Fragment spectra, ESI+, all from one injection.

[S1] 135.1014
strong (>30%): 73.0647 [C4H9O+ (C2H6O2 lost)]
medium (5-30%): 89.0596 [C4H9O2+ (C2H6O lost)]
weak (<5%): 55.0543 59.0493 [C3H7O+ (C3H8O2 lost)] 74.0677 106.0735 107.0488 117.0911 118.0319
Interpretation: Composition C6H15O3+; not identified further. Likely class: Organooxygen compounds. RT = 3.2 min

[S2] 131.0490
strong (>30%): 103.0541 [C8H7+ (CO lost)]
medium (5-30%): 72.9371 104.0573 113.9637 131.0490 [C9H7O+ precursor]
weak (<5%): 73.0647 75.0260 84.0808 95.0492 115.9639
Interpretation: Composition C9H7O+; not identified further. May be an in-source fragment. RT = 3.2 min

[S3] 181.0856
strong (>30%): 137.0596 [C8H9O2+ (C2H4O lost)]
medium (5-30%): 79.0541 [C6H7+ (C4H6O3 lost)] 91.0542 [C7H7+ (C3H6O3 lost)] 95.9732 96.9717 105.0338 [C7H5O+ (C3H8O2 lost)] 107.0488 [C7H7O+ (C3H6O2 lost)] 111.9683 112.9666 119.0491 [C8H7O+ (C2H6O2 lost)] 121.0285 [C7H5O2+ (C3H8O lost)] 121.0646 [C8H9O+ (C2H4O2 lost)] 123.0438 [C7H7O2+ (C3H6O lost)] 131.0492 [C9H7O+ (CH6O2 lost)] 138.0633 139.9634 140.9619 145.9297 149.0234 149.0594 [C9H9O2+ (CH4O lost)] 151.0751 [C9H11O2+ (CH2O lost)] 153.0542 [C8H9O3+ (C2H4 lost)] 163.0752 [C10H11O2+ (H2O lost)] 163.9403 181.0856 [C10H13O3+ precursor]
weak (<5%): 85.0284 [C4H5O2+ (C6H8O lost)] 93.0335 93.0697 [C7H9+ (C3H4O3 lost)] 98.9611 121.1010 125.0591 135.0436 135.0807 140.9512 163.0388 164.0702
Interpretation: Composition C10H13O3+; not identified further. RT = 3.2 min

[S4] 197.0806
strong (>30%): 137.0595 [C8H9O2+ (C2H4O2 lost)] 151.0387 [C8H7O3+ (C2H6O lost)]
medium (5-30%): 81.0696 [C6H9+ (C4H4O4 lost)] 91.0539 [C7H7+ (C3H6O4 lost)] 95.0851 [C7H11+ (C3H2O4 lost)] 105.0696 [C8H9+ (C2H4O4 lost)] 109.0646 [C7H9O+ (C3H4O3 lost)] 119.0488 [C8H7O+ (C2H6O3 lost)] 123.0431 [C7H7O2+ (C3H6O2 lost)] 125.0592 [C7H9O2+ (C3H4O2 lost)] 126.9718 133.0282 [C8H5O2+ (C2H8O2 lost)] 133.0645 [C9H9O+ (CH2O2 + H2O lost)] 147.0436 [C9H7O2+ (CH6O2 lost)] 149.0591 [C9H9O2+ (CH4O2 lost)] 151.0750 [C9H11O2+ (CH2O2 lost)] 164.0783 165.0543 [C9H9O3+ (CH4O lost)] 179.0696 [C10H11O3+ (H2O lost)] 197.0806 [C10H13O4+ precursor]
weak (<5%): 79.0540 81.0332 [C5H5O+ (C5H8O3 lost)] 83.9296 85.0280 93.0694 [C7H9+ (C3H4O4 lost)] 105.0330 107.0488 [C7H7O+ (C3H6O3 lost)] 109.0282 109.1008 113.9402 113.9633 123.0802 [C8H11O+ (C2H2O3 lost)] 135.0439 138.0633 155.9747 179.0336
Interpretation: Composition C10H13O4+; not identified further. RT = 3.2 min

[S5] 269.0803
strong (>30%): 177.0546 [C10H9O3+ (C6H4O lost)] 195.1006 227.0699 [C14H11O3+ (C2H2O lost)] 269.0805 [C16H13O4+ precursor]
medium (5-30%): 69.0333 [C4H5O+] 81.0331 [C5H5O+ (C11H8O3 lost)] 121.0646 [C8H9O+ (C8H4O3 lost)] 131.0490 [C9H7O+ (C7H6O3 lost)] 149.0598 [C9H9O2+ (C7H4O2 lost)] 151.0388 [C8H7O3+ (C8H6O lost)] 167.0706 177.0912 191.0343 [C10H7O4+ (C6H6 lost)] 209.0600 [C14H9O2+ (C2H4O2 lost)] 237.0550 [C15H9O3+ (CH4O lost)] 241.0854 [C15H13O3+ (CO lost)] 254.0565
weak (<5%): 55.0543 [C4H7+] 80.9146 107.0855 157.0651 [C11H9O+ (C5H4O3 lost)] 161.0598 [C10H9O2+ (C6H4O2 lost)] 181.0643 [C13H9O+ (C3H4O3 lost)] 189.0553 [C11H9O3+ (C5H4O lost)] 203.1223 209.0803
Interpretation: Composition C16H13O4+; not identified further. RT = 3.2 min

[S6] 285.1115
strong (>30%): 131.0489 [C9H7O+ (C8H10O3 lost)] 153.0184 [C7H5O4+ (C10H12 lost)] 161.0965 [C11H13O+ (C6H4O3 lost)] 167.0701 [C9H11O3+ (C8H6O lost)] 191.0701 [C11H11O3+ (C6H6O lost)] 225.0903 [C15H13O2+ (C2H4O2 lost)] 253.0859 [C16H13O3+ (CH4O lost)] 285.1122 [C17H17O4+ precursor]
medium (5-30%): 62.9996 91.0541 [C7H7+ (C10H10O4 lost)] 98.9839 106.8917 121.0650 [C8H9O+ (C9H8O3 lost)] 121.1026 130.1214 154.0626 160.9766 179.0694 [C10H11O3+ (C7H6O lost)] 181.0847 [C10H13O3+ (C7H4O lost)] 194.0727 197.0588 [C13H9O2+ (C4H8O2 lost)] 207.0656 [C11H11O4+ (C6H6 lost)] 210.0672 [C14H10O2+•] 233.0798 [C13H13O4+ (C4H4 lost)] 235.0770 238.0626 254.0905 271.8727
weak (<5%): 57.0304
Interpretation: Composition C17H17O4+; not identified further. RT = 3.2 min

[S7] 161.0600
strong (>30%): 105.0698 [C8H9+ (C2O2 lost)] 113.9635 133.0646 [C9H9O+ (CO lost)]
medium (5-30%): 75.0260 79.0540 [C6H7+ (C4H2O2 lost)] 84.9596 92.0524 97.9686 103.0541 [C8H7+ (C2H2O2 lost)] 115.0541 [C9H7+ (CH2O2 lost)] 118.0317 118.0410 134.0683 161.0595 [C10H9O2+ precursor]
weak (<5%): 56.9423 72.9369 74.0418 91.0540 98.9610 99.9689 101.0596 106.0730 114.9651 116.0576 117.0696 117.9795 131.0490 136.0419 141.9587 143.0600
Interpretation: Composition C10H9O2+; not identified further. RT = 3.3 min

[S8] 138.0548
strong (>30%): 111.0439 [C6H7O2+ (HCN lost)] 138.0547 [C7H8NO2+ precursor]
medium (5-30%): 56.9650 65.0387 [C5H5+ (C2H3NO2 lost)] 79.0538 [C6H7+ (CHNO2 lost)] 81.0697 83.0491 [C5H7O+ (C2HNO lost)] 84.9595 91.0540 93.0333 [C6H5O+ (CH3NO lost)] 93.0698 95.0488 [C6H7O+ (HNCO lost)] 95.0853 97.0644 110.0600 [C6H8NO+ (CO lost)] 120.0443 [C7H6NO+ (H2O lost)] 121.0287 [C7H5O2+ (NH3 lost)]
weak (<5%): 56.9423 67.0541 [C5H7+ (C2HNO2 lost)] 68.9970 69.0334 [C4H5O+ (C3H3NO lost)] 69.0696 72.9369 80.1161 82.0650 [C5H8N+ (C2O2 lost)] 90.9471 92.0494 [C6H6N+ (CH2O2 lost)] 94.0414 97.0282 [C5H5O2+ (C2H3N lost)] 98.9609 109.0281 109.0645 119.0489 121.0649 121.1011 122.0358
Interpretation: Composition C7H8NO2+; not identified further. RT = 3.3 min

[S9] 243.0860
strong (>30%): 179.0700 [C10H11O3+ (CH2O2 + H2O lost)]
medium (5-30%): 95.0490 [C6H7O+ (C5H8O5 lost)] 123.0437 [C7H7O2+ (C4H8O4 lost)] 130.9661 137.0596 [C8H9O2+ (C3H6O4 lost)] 155.0702 [C8H11O3+ (C3H4O3 lost)] 165.0546 [C9H9O3+ (C2H6O3 lost)] 167.0699 [C9H11O3+ (C2H4O3 lost)] 180.0732 183.0649 [C9H11O4+ (C2H4O2 lost)] 197.0808 [C10H13O4+ (CH2O2 lost)] 207.0653 [C11H11O4+ (2 H2O lost)]
weak (<5%): 69.0332 81.0334 85.0284 91.0539 93.0699 96.9609 97.0282 105.0332 109.0646 119.0490 128.9505 133.0288 139.0387 140.0466 150.0547 151.0387 [C8H7O3+ (C3H8O3 lost)] 153.0553 169.0496 181.0493 [C9H9O4+ (C2H6O2 lost)] 193.0495 197.0120 211.0601 225.0747 227.0554
Interpretation: Likely formula C11H14O6 ([M+H]+, ion C11H15O6+). RT = 3.3 min

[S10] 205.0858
strong (>30%): 145.9293 149.0231 [C8H5O3+ (C4H8 lost)] 163.9397
medium (5-30%): 57.0698 [C4H9+ (C8H4O3 lost)] 96.9608 105.9345 113.9636 117.0698 [C9H9+ (C3H4O3 lost)] 128.9504 135.9448 137.0598 [C8H9O2+ (C4H4O lost)] 141.9584 145.0646 [C10H9O+ (C2H4O2 lost)] 151.0751 [C9H11O2+ (C3H2O lost)] 169.0854 177.0908 [C11H13O2+ (CO lost)] 187.0743 [C12H11O2+ (H2O lost)]
weak (<5%): 55.9344 69.0334 [C4H5O+ (C8H8O2 lost)] 73.9446 81.0696 87.0436 [C4H7O2+ (C8H6O lost)] 95.0856 97.0285 97.0645 [C6H9O+ (C6H4O2 lost)] 101.9640 107.9503 109.0645 [C7H9O+ (C5H4O2 lost)] 109.1009 111.0442 150.0270 169.0131 169.0489 170.0888 175.0756 205.0857 [C12H13O3+ precursor]
Interpretation: Composition C12H13O3+; not identified further. May be an in-source fragment. RT = 3.4 min

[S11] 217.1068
strong (>30%): 111.0438 [C6H7O2+ (C4H10O3 lost)] 155.0699 [C8H11O3+ (C2H6O2 lost)] 173.0806 [C8H13O4+ (C2H4O lost)] 217.1063 [C10H17O5+ precursor]
medium (5-30%): 69.0698 [C5H9+ (C5H8O5 lost)] 83.0490 [C5H7O+ (C5H10O4 lost)] 89.0592 [C4H9O2+ (C6H8O3 lost)] 101.0596 [C5H9O2+ (C5H8O3 lost)] 111.1165 [C8H15+ (C2H2O5 lost)] 156.0735 174.0835 199.0960 [C10H15O4+ (H2O lost)]
weak (<5%): 55.0542 [C4H7+ (C6H10O5 lost)] 67.0540 72.9367 83.0854 85.0646 91.0539 95.0850 96.9606 111.0798 112.0467 114.9838 123.0440 127.0752 129.0546 [C6H9O3+ (C4H8O2 lost)] 129.0695 132.9943 137.0594 158.9727 176.9841
Interpretation: Composition C10H17O5+; not identified further. RT = 3.4 min

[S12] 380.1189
strong (>30%): 113.0231 [C5H5O3+] 169.0493 [C8H9O4+]
medium (5-30%): 95.0126 [C5H3O2+] 103.1293 137.0596 [C8H9O2+] 141.0187 [C6H5O4+] 187.0606 [C8H11O5+ (C6H11NO6 lost)]
weak (<5%): 81.9075 93.8733 179.8817
Interpretation: Likely formula C14H18O11 ([M+NH4]+, ion C14H22NO11+). Likely class: Organooxygen compounds. RT = 3.4 min.
Ranked candidates for C14H18O11 [M+NH4]+: 0.09 O=C(OCC(CO)OC1OC(C(=O)O)C(O)C(O)C1O)c1ccco1 (in silico); 0.05 O=C(OCC(O)COC1OC(C(=O)O)C(O)C(O)C1O)c1ccco1 (in silico); 0.86 none of these

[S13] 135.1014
strong (>30%): 73.0647 [C4H9O+ (C2H6O2 lost)]
medium (5-30%): 74.0680 89.0596 [C4H9O2+ (C2H6O lost)]
weak (<5%): 55.0545 59.0492 [C3H7O+ (C3H8O2 lost)] 95.0490 107.0496 117.0910 118.0319
Interpretation: Composition C6H15O3+; not identified further. RT = 3.4 min

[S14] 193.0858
strong (>30%): 105.0698 [C8H9+ (C3H4O3 lost)] 133.0646 [C9H9O+ (C2H4O2 lost)] 161.0595 [C10H9O2+ (CH4O lost)]
medium (5-30%): 115.0540 [C9H7+ (C2H6O3 lost)] 162.0639 193.0856 [C11H13O3+ precursor]
weak (<5%): 103.0539 106.0731 134.0679 143.0602
Interpretation: Composition C11H13O3+; not identified further. Likely class: Phenols. RT = 3.4 min

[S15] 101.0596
strong (>30%): 55.0544 [C4H7+ (CH2O2 lost)] 56.9650 59.0493 [C3H7O+ (C2H2O lost)] 70.0125 83.0489 [C5H7O+ (H2O lost)] 83.0853 101.0594 [C5H9O2+ precursor]
medium (5-30%): 53.0386 [C4H5+ (CH4O2 lost)] 57.0699 [C4H9+ (CO2 lost)] 58.0652 59.0605 60.0443 61.0073 61.0397 73.0282 [C3H5O2+ (C2H4 lost)] 74.0597 74.0962 79.0177 85.0280 [C4H5O2+ (CH4 lost)] 89.0020
weak (<5%): 55.0179 [C3H3O+ (C2H6O lost)] 60.9574 63.0430 72.0804 79.9566 80.9949 84.9594 89.8781
Interpretation: Composition C5H9O2+; not identified further. May be an in-source fragment. RT = 3.4 min

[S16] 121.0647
strong (>30%): 84.9596 93.0698 [C7H9+ (CO lost)] 121.0646 [C8H9O+ precursor]
medium (5-30%): 77.0383 [C6H5+ (C2H4O lost)] 91.0541 [C7H7+ (CH2O lost)] 95.0489 [C6H7O+ (C2H2 lost)] 103.0540 [C8H7+ (H2O lost)] 104.0086
weak (<5%): 56.9649 60.9864 67.0541 75.0259 79.0540 [C6H7+ (C2H2O lost)] 85.9450 89.0019 92.0572 94.0649 94.0729 103.9552 104.0573 105.0696 115.9637
Interpretation: Composition C8H9O+; not identified further. May be an in-source fragment. RT = 3.4 min

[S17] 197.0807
strong (>30%): 137.0596 [C8H9O2+ (C2H4O2 lost)]
medium (5-30%): 79.0539 [C6H7+ (C4H6O4 lost)] 81.0698 [C6H9+ (C4H4O4 lost)] 82.0368 91.0540 [C7H7+ (C3H6O4 lost)] 95.0853 [C7H11+ (C3H2O4 lost)] 109.0646 [C7H9O+ (C3H4O3 lost)] 119.0493 [C8H7O+ (C2H6O3 lost)] 125.0597 [C7H9O2+ (C3H4O2 lost)] 133.0283 [C8H5O2+ (C2H8O2 lost)] 133.0647 [C9H9O+ (CH2O2 + H2O lost)] 147.0436 [C9H7O2+ (CH6O2 lost)] 151.0388 [C8H7O3+ (C2H6O lost)] 165.0545 [C9H9O3+ (CH4O lost)] 179.0694 [C10H11O3+ (H2O lost)] 180.0660 197.0809 [C10H13O4+ precursor]
weak (<5%): 73.0284 93.0702 95.0491 [C6H7O+ (C4H6O3 lost)] 105.0333 105.0699 107.0493 113.9400 113.9634 115.9640 121.0649 123.0440 123.0808 126.9723 135.0451 151.0750 [C9H11O2+ (CH2O2 lost)] 152.0709 164.0790 179.0345 179.1057
Interpretation: Composition C10H13O4+; not identified further. RT = 3.4 min

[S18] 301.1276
strong (>30%): 167.0701 [C9H11O3+ (C5H10O4 lost)] 227.0701
medium (5-30%): 85.0283 [C4H5O2+] 107.0490 [C7H7O+ (C7H14O6 lost)] 121.0648 [C8H9O+ (C6H12O6 lost)] 123.0438 [C7H7O2+ (C7H14O5 lost)] 127.0389 [C6H7O3+ (C8H14O4 lost)] 137.0596 [C8H9O2+ (C6H12O5 lost)] 139.0387 [C7H7O3+ (C7H14O4 lost)] 147.0438 [C9H7O2+ (C5H14O5 lost)] 154.0621 [C8H10O3+•] 159.0801 [C11H11O+ (C3H10O6 lost)] 187.0750 [C12H11O2+ (C2H10O5 lost)] 191.0709 [C11H11O3+ (C3H10O4 lost)] 209.0596 237.0541 241.0859 269.0802
weak (<5%): 69.0332 97.0282 109.0281 139.0752 145.0649 153.0182 153.0544 [C8H9O3+ (C6H12O4 lost)] 157.0647 161.0589 165.0185 168.0734 175.0745 179.0702 205.0855 [C12H13O3+ (C2H8O4 lost)] 213.0901 226.0609 228.0725 254.0584
Interpretation: Likely formula C14H20O7 ([M+H]+, ion C14H21O7+). RT = 3.4 min

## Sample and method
The study covers: Bacteria, Fungi
MS platform: Q Exactive Plus
Run details: material: wood shavings extract; method: reverse phase LC-MS/MS, Q Exactive Plus
Project: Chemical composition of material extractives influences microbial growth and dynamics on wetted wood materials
Keywords: metabolomics, built environment, wood
MassIVE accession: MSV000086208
